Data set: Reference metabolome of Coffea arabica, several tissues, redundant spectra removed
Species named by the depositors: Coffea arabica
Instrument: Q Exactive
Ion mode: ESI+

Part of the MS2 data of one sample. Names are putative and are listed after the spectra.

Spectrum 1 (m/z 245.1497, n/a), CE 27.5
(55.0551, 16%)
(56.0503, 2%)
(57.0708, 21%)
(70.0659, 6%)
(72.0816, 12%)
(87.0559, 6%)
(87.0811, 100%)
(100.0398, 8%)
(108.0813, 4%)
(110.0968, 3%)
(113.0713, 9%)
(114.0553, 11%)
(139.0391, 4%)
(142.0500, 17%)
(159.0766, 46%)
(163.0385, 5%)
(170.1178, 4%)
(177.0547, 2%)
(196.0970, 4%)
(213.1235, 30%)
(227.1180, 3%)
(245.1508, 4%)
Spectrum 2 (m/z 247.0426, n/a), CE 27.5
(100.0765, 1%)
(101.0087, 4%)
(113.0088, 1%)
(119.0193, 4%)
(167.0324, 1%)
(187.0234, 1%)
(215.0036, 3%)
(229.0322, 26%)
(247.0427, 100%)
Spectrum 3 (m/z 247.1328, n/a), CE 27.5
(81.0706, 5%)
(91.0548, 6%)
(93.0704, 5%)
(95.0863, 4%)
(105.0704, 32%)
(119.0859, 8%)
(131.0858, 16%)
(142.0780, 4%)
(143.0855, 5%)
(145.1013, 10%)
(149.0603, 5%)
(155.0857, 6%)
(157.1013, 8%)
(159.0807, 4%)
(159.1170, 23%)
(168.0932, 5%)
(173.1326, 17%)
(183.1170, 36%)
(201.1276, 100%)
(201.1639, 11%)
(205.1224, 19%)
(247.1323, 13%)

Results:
1 (245.1497): Ion formula C11H21N2O4+; adduct and structure open.
Fragment ions: 55.0551 C4H7+; 57.0708 C4H9+; 70.0659 C4H8N+; 72.0816 C4H10N+; 87.0559 C3H7N2O+; 87.0811 C5H11O+; 100.0398 C4H6NO2+; 113.0713 C5H9N2O+; 114.0553 C5H8NO2+; 142.0500 C6H8NO3+; 159.0766 C6H11N2O3+ loss of C5H10O; 196.0970 C10H14NO3+ loss of CH7NO; 213.1235 C10H17N2O3+ loss of CH4O; 245.1508 C11H21N2O4+ (precursor)
2 (247.0426): C7H12NaO8+; most likely C7H12O8 as [M+Na]+. No structure assigned.
Candidates for C7H12O8 [M+Na]+, with the chance of each: 2,3,4,5,6-pentahydroxy-7-oxoheptanoic acid, O=CC(O)C(O)C(O)C(O)C(O)C(=O)O (8%); 2,3-dihydroxy-3-(3,4,5-trihydroxyoxolan-2-yl)propanoic acid, O=C(O)C(O)C(O)C1OC(O)C(O)C1O (5%); other (87%)
Fragment ions: 113.0088 CH5O6+; 167.0324 C6H8NaO4+ loss of CH4O4; 187.0234 C7H7O6+ loss of H5NaO2; 229.0322 C7H10NaO7+ loss of H2O; 247.0427 C7H12NaO8+ (precursor)
3 (247.1328): Ion formula C15H19O3+; adduct and structure open.
Fragment ions: 81.0706 C6H9+; 91.0548 C7H7+; 93.0704 C7H9+; 95.0863 C7H11+; 105.0704 C8H9+; 119.0859 C9H11+; 131.0858 C10H11+; 143.0855 C11H11+; 145.1013 C11H13+; 149.0603 C9H9O2+ loss of C6H10O; 155.0857 C12H11+ loss of C3H8O3; 157.1013 C12H13+ loss of C3H6O3; 159.1170 C12H15+ loss of C3H4O3; 173.1326 C13H17+ loss of C2H2O3; 183.1170 C14H15+ loss of CH2O2 + H2O; 201.1276 C14H17O+ loss of CH2O2; 205.1224 C13H17O2+ loss of C2H2O; 247.1323 C15H19O3+ (precursor)
